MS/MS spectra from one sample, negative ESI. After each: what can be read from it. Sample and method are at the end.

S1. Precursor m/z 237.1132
> 189.0554 / 8 (C11H9O3- (loss of C2H8O))
> 190.0634 / 7
> 202.0788 / 17
> 205.0869 / 12 (C12H13O3- (loss of CH4O))
> 207.0663 / 97 (C11H11O4- (loss of C2H6))
> 222.0897 / 100 (C12H14O4-•)
> 237.1131 / 78 (precursor)
Ion formula C13H17O4-; adduct and structure open. (p = 1.00).

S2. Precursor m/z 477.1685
> 202.0788 / 52
> 213.0922 / 22 (C14H13O2-)
> 379.1915 / 50 (C24H27O4- (loss of CH3ClO3))
> 441.1917 / 100 (C25H29O7- (loss of HCl))
> 477.1681 / 87 (precursor)
Ion formula C25H30ClO7-; adduct and structure open. (p = 0.94).

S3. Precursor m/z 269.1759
> 87.0453 / 52 (C4H7O2- (loss of C11H18O2))
> 202.0788 / 5
> 207.1758 / 5 (C14H23O- (loss of CH2O3))
> 269.1762 / 100 (precursor)
C15H25O4-; most likely C15H26O4 as [M-H]-. No structure assigned. (p = 0.95).

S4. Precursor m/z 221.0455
> 80.9651 / 7
> 165.0557 / 30 (C9H9O3- (loss of C2O2))
> 202.0788 / 8
> 221.0459 / 100 (precursor)
Ion formula C11H9O5-; adduct and structure open. (p = 0.99).

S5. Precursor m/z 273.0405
> 95.0137 / 1 (C5H3O2- (loss of C9H6O4))
> 123.0088 / 6
> 147.0453 / 1
> 149.0245 / 2 (C8H5O3- (loss of C6H4O3))
> 151.0037 / 2
> 163.0401 / 2
> 166.9985 / 2
> 171.0456 / 2 (C11H7O2- (loss of C3H2O4))
> 173.0608 / 4 (C11H9O2- (loss of C3O4))
> 199.0399 / 2 (C12H7O3- (loss of C2H2O3))
> 201.0555 / 2 (C12H9O3- (loss of C2O3))
> 202.0788 / 4
> 244.0377 / 5 (C13H8O5-•)
> 273.0406 / 100 (precursor)
C14H9O6-; most likely C14H10O6 as [M-H]-. No structure assigned. (p = 0.99).
Chance of each structure for C14H10O6 [M-H]-: 1,2,4,8-tetrahydroxy-6-methylxanthen-9-one, Cc1cc(O)c2c(=O)c3c(O)c(O)cc(O)c3oc2c1 (0.13); none of these (0.87)

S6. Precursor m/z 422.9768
> 79.9573 / 6
> 108.0217 / 7 (C6H4O2-•)
> 171.9835 / 22 (C6H4O4S-•)
> 174.9626 / 5 (C6H4ClO2S-)
> 202.0788 / 4
> 251.0019 / 26 (C11H7O5S- (loss of C7H5ClOS))
> 422.9768 / 100 (precursor)
C18H12ClO6S2-; most likely C18H13ClO6S2 as [M-H]-. No structure assigned. (p = 0.96).
Chance of each structure for C18H13ClO6S2 [M-H]-: O=S(=O)(O)c1ccc(Oc2ccc(S(=O)(=O)c3ccc(Cl)cc3)cc2)cc1 (in silico) (0.21); none of these (0.79)

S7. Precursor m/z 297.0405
> 202.0788 / 6
> 225.0555 / 54 (C14H9O3- (loss of C2O3))
> 253.0504 / 100 (C15H9O4- (loss of CO2))
> 297.0400 / 43 (precursor)
C16H9O6-; most likely C16H10O6 as [M-H]-. No structure assigned. (p = 0.95).
Chance of each structure for C16H10O6 [M-H]-: 3,8-dihydroxy-1-methylanthraquinone-2-carboxylic acid, Cc1c(C(=O)O)c(O)cc2c1C(=O)c1c(O)cccc1C2=O (0.08); Cc1c(O)c(C(=O)O)cc2c1C(=O)c1c(O)cccc1C2=O (0.06); none of these (0.86)

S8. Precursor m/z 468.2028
> 52.0231 / 5
> 121.0295 / 6 (C7H5O2-)
> 123.0088 / 13
> 133.0295 / 7 (C8H5O2-)
> 202.0788 / 17
> 209.0819 / 72 (C11H13O4-)
> 314.0671 / 5 (C16H12NO6- (loss of C10H18O))
> 399.1332 / 15 (C21H21NO7-•)
> 468.2032 / 100 (precursor)
Formula only (level 4): C26H31NO7, [M-H]-.

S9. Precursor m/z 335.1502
> 151.0763 / 6 (C9H11O2- (loss of C9H12O4))
> 176.0478 / 9
> 177.0556 / 10 (C10H9O3- (loss of C8H14O3))
> 194.0587 / 5
> 202.0788 / 25
> 208.0740 / 6
> 215.1439 / 11 (C15H19O- (loss of C3H4O5))
> 259.1339 / 91 (C16H19O3- (loss of C2H4O3))
> 303.1238 / 95 (C17H19O5- (loss of CH4O))
> 335.1502 / 100 (precursor)
C18H23O6-; most likely C18H24O6 as [M-H]-. No structure assigned. (p = 0.98).

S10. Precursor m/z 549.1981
> 117.0194 / 100 (C4H5O4-)
> 202.0788 / 23
> 359.1861 / 83 (C21H27O5- (loss of C6H6O7))
> 503.1921 / 92 (C26H31O10- (loss of CH2O2))
> 549.1972 / 23 (precursor)
Ion formula C27H33O12-; adduct and structure open. (p = 0.99).

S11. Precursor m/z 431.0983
> 109.0298 / 4 (C6H5O2-)
> 111.0090 / 3 (C5H3O3-)
> 123.0091 / 6
> 123.0452 / 5 (C7H7O2-)
> 125.0244 / 5 (C6H5O3-)
> 137.0247 / 5 (C7H5O3-)
> 139.0402 / 12 (C7H7O3-)
> 153.0193 / 3 (C7H5O4-)
> 154.0274 / 4 (C7H6O4-•)
> 201.0555 / 5 (C12H9O3-)
> 202.0788 / 14
> 205.0507 / 3 (C11H9O4-)
> 207.0661 / 4 (C11H11O4-)
> 219.0669 / 3 (C12H11O4-)
> 235.0611 / 6 (C12H11O5- (loss of C9H8O5))
> 236.0693 / 4 (C12H12O5-•)
> 263.0569 / 3 (C13H11O6- (loss of C8H8O4))
> 431.0981 / 100 (precursor)
Ion formula C21H19O10-; adduct and structure open. (p = 0.98).

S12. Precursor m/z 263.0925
> 122.0374 / 23 (C7H6O2-•)
> 123.0452 / 47 (C7H7O2- (loss of C7H8O3))
> 151.0401 / 100 (C8H7O3- (loss of C6H8O2))
> 167.0350 / 16 (C8H7O4- (loss of C6H8O))
> 195.0298 / 67 (C9H7O5- (loss of C5H8))
> 202.0788 / 16
> 263.0924 / 58 (precursor)
Ion formula C14H15O5-; adduct and structure open. (p = 1.00).

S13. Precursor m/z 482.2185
> 95.0138 / 11 (C5H3O2-)
> 123.0088 / 100
> 124.0166 / 52 (C6H4O3-•)
> 175.0273 / 27 (C9H5NO3-•)
> 202.0788 / 13
> 220.0614 / 82 (C11H10NO4-)
> 344.0770 / 67 (C17H14NO7- (loss of C10H18))
> 413.1486 / 69 (C22H23NO7-•)
Ion formula probably C27H32NO7-. (p = 0.50).

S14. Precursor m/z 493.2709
> 177.0920 / 18 (C11H13O2-)
> 202.0788 / 9
> 247.1089 / 98 (C13H15N2O3-)
> 248.1131 / 3
> 424.2002 / 100 (C24H28N2O5-•)
> 425.2032 / 5
> 493.2706 / 41 (precursor)
Ion formula probably C29H37N2O5-. (p = 0.57).

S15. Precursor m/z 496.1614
> 171.9832 / 9
> 175.0271 / 43 (C9H5NO3-•)
> 175.0760 / 5 (C11H11O2-)
> 176.0349 / 5 (C9H6NO3-)
> 189.0425 / 6
> 202.0788 / 6
> 216.0659 / 4 (C12H10NO3-)
> 238.0506 / 8 (C14H8NO3-)
> 251.0015 / 9
> 252.0659 / 4
> 282.0404 / 5 (C15H8NO5-)
> 292.0975 / 5 (C18H14NO3-)
> 334.1079 / 34 (C20H16NO4- (loss of C6H10O5))
> 351.1102 / 38
> 366.1338 / 100 (C21H20NO5- (loss of C5H6O4))
> 376.1545 / 7 (C23H22NO4- (loss of C3H4O5))
> 452.1703 / 14 (C25H26NO7- (loss of CO2))
> 496.1599 / 20 (precursor)
C26H26NO9-; most likely C26H27NO9 as [M-H]-. No structure assigned. (p = 0.93).

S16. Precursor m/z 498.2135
> 121.0296 / 35 (C7H5O2-)
> 123.0090 / 70
> 202.0788 / 26
> 209.0822 / 33 (C11H13O4-)
> 220.0618 / 58 (C11H10NO4-)
> 341.0905 / 45 (C18H15NO6-•)
> 343.0697 / 47 (C17H13NO7-•)
> 410.1614 / 63 (C23H24NO6- (loss of C4H8O2))
> 412.1407 / 87 (C22H22NO7- (loss of C5H10O))
> 429.1437 / 42 (C22H23NO8-•)
> 498.2144 / 100 (precursor)
Ion formula probably C27H32NO8-. (p = 0.53).

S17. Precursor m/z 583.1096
> 123.0453 / 10 (C7H7O2-)
> 137.0245 / 17 (C7H5O3-)
> 139.0401 / 26 (C7H7O3-)
> 202.0788 / 10
> 539.1201 / 16 (C27H23O12- (loss of CO2))
> 583.1092 / 100 (precursor)
Ion C28H23O14-; neutral C28H24O14, RDBE 17; structure open.

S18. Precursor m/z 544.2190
> 137.0606 / 2
> 153.0556 / 10 (C8H9O3-)
> 179.0712 / 6 (C10H11O3-)
> 202.0788 / 5
> 223.0611 / 28 (C11H11O5-)
> 255.0873 / 54 (C12H15O6-)
> 475.1483 / 9 (C23H25NO10-•)
> 512.1900 / 2
> 544.2186 / 100 (precursor)
Best formula C28H35NO10 as [M-H]-; not identified further.

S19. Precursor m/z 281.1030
> 179.0714 / 9 (C10H11O3- (loss of C4H6O3))
> 189.0556 / 19 (C11H9O3- (loss of C3H8O3))
> 192.0427 / 27 (C10H8O4-•)
> 202.0788 / 26
> 205.0866 / 10 (C12H13O3- (loss of C2H4O3))
> 207.0660 / 100 (C11H11O4- (loss of C3H6O2))
> 222.0896 / 53 (C12H14O4-•)
> 237.1130 / 44 (C13H17O4- (loss of CO2))
Ion formula C14H17O6-; adduct and structure open. (p = 1.00).

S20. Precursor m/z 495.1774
> 175.0278 / 17 (C9H5NO3-•)
> 175.0769 / 38 (C11H11O2-)
> 176.0357 / 12 (C9H6NO3-)
> 198.0565 / 9 (C12H8NO2-)
> 202.0788 / 20
> 216.0670 / 14 (C12H10NO3-)
> 259.0731 / 10 (C13H11N2O4-)
> 261.0888 / 9 (C13H13N2O4-)
> 306.1152 / 7
> 334.1064 / 12 (C17H18O7-•)
> 351.1112 / 13 (C20H17NO5-•)
> 366.1355 / 15 (C21H20NO5- (loss of C5H7NO3))
> 376.1561 / 35 (C23H22NO4- (loss of C3H5NO4))
> 378.1353 / 7 (C22H20NO5- (loss of C4H7NO3))
> 419.1623 / 42 (C24H23N2O5- (loss of C2H4O3))
> 436.1650 / 42 (C24H24N2O6-•)
> 451.1884 / 100 (C25H27N2O6- (loss of CO2))
> 495.1785 / 23 (precursor)
C26H27N2O8-; most likely C26H28N2O8 as [M-H]-. No structure assigned. (p = 0.99).

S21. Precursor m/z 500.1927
> 153.0556 / 8 (C8H9O3-)
> 175.0274 / 69 (C9H5NO3-•)
> 202.0788 / 7
> 223.0611 / 18 (C11H11O5-)
> 255.0874 / 28 (C12H15O6-)
> 431.1215 / 19 (C21H21NO9-•)
> 500.1924 / 100 (precursor)
Ion formula probably C26H30NO9-. (p = 0.61).

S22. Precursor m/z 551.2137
> 61.9884 / 17
> 73.0295 / 10 (C3H5O2-)
> 117.0193 / 59 (C4H5O4-)
> 202.0788 / 10
> 227.1438 / 5 (C16H19O-)
> 229.1232 / 10 (C15H17O2-)
> 241.1595 / 10 (C17H21O-)
> 285.1492 / 7 (C18H21O3-)
> 361.2017 / 14 (C21H29O5- (loss of C6H6O7))
> 405.1914 / 4 (C22H29O7- (loss of C5H6O5))
> 429.1553 / 10 (C23H25O8- (loss of C4H10O4))
> 505.2078 / 100 (C26H33O10- (loss of CH2O2))
> 506.2105 / 4
> 551.2127 / 22 (precursor)
Ion formula C27H35O12-; adduct and structure open. (p = 1.00).

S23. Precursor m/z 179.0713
> 59.0139 / 100 (C2H3O2- (loss of C8H8O))
> 71.0139 / 66 (C3H3O2- (loss of C7H8O))
> 80.9652 / 23
> 89.0245 / 37 (C3H5O3- (loss of C7H6))
> 136.0532 / 15 (C8H8O2-•)
> 164.0480 / 22 (C9H8O3-•)
> 179.0715 / 59 (precursor)
C10H11O3-; most likely C10H12O3 as [M-H]-. No structure assigned. (p = 0.96).

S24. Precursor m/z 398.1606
> 109.0297 / 7 (C6H5O2-)
> 202.0788 / 5
> 219.0540 / 9
> 220.0618 / 66 (C11H10NO4- (loss of C11H14O2))
> 284.0570 / 4
> 329.0911 / 100 (C17H15NO6-•)
> 398.1575 / 20 (precursor)
Ion formula probably C22H24NO6-. (p = 0.84).

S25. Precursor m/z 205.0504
> 159.0450 / 47 (C10H7O2- (loss of CH2O2))
> 177.0556 / 27 (C10H9O3- (loss of CO))
> 202.0788 / 9
> 203.0350 / 18
> 205.0505 / 100 (precursor)
Ion formula C11H9O4-; adduct and structure open. (p = 1.00).

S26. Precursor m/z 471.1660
> 117.0193 / 22 (C4H5O4-)
> 202.0788 / 24
> 239.1080 / 22 (C16H15O2-)
> 253.1596 / 66 (C18H21O-)
> 297.1496 / 56 (C19H21O3- (loss of C6H6O6))
> 309.1862 / 27 (C21H25O2- (loss of C4H2O7))
> 341.1391 / 44 (C20H21O5- (loss of C5H6O4))
> 383.1862 / 25 (C23H27O5- (loss of C2O4))
> 471.1658 / 100 (precursor)
C25H27O9-; most likely C25H28O9 as [M-H]-. No structure assigned. (p = 0.91).

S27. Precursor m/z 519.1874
> 71.0138 / 7 (C3H3O2-)
> 73.0295 / 40 (C3H5O2-)
> 87.0088 / 4
> 117.0194 / 100 (C4H5O4-)
> 202.0788 / 25
> 203.0820 / 4
> 255.1759 / 3
> 285.1860 / 3
> 329.1761 / 52 (C20H25O4- (loss of C6H6O7))
> 373.1651 / 11 (C21H25O6- (loss of C5H6O5))
> 385.2051 / 6
> 427.1762 / 3
> 429.1917 / 4
> 473.1818 / 78 (C25H29O9- (loss of CH2O2))
Ion formula C26H31O11-; adduct and structure open. (p = 0.99).

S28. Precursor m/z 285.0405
> 187.0400 / 10 (C11H7O3- (loss of C4H2O3))
> 202.0788 / 7
> 255.0299 / 9
> 257.0455 / 25 (C14H9O5- (loss of CO))
> 285.0404 / 100 (precursor)
Ion formula C15H9O6-; adduct and structure open. (p = 1.00).

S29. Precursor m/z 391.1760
> 71.0139 / 6 (C3H3O2-)
> 202.0788 / 6
> 243.1391 / 18 (C16H19O2- (loss of C5H8O5))
> 259.1336 / 3 (C16H19O3- (loss of C5H8O4))
> 301.1445 / 4 (C18H21O4- (loss of C3H6O3))
> 359.1495 / 5 (C20H23O6- (loss of CH4O))
> 373.1656 / 31 (C21H25O6- (loss of H2O))
> 391.1763 / 100 (precursor)
C21H27O7-; most likely C21H28O7 as [M-H]-. No structure assigned. (p = 0.94).
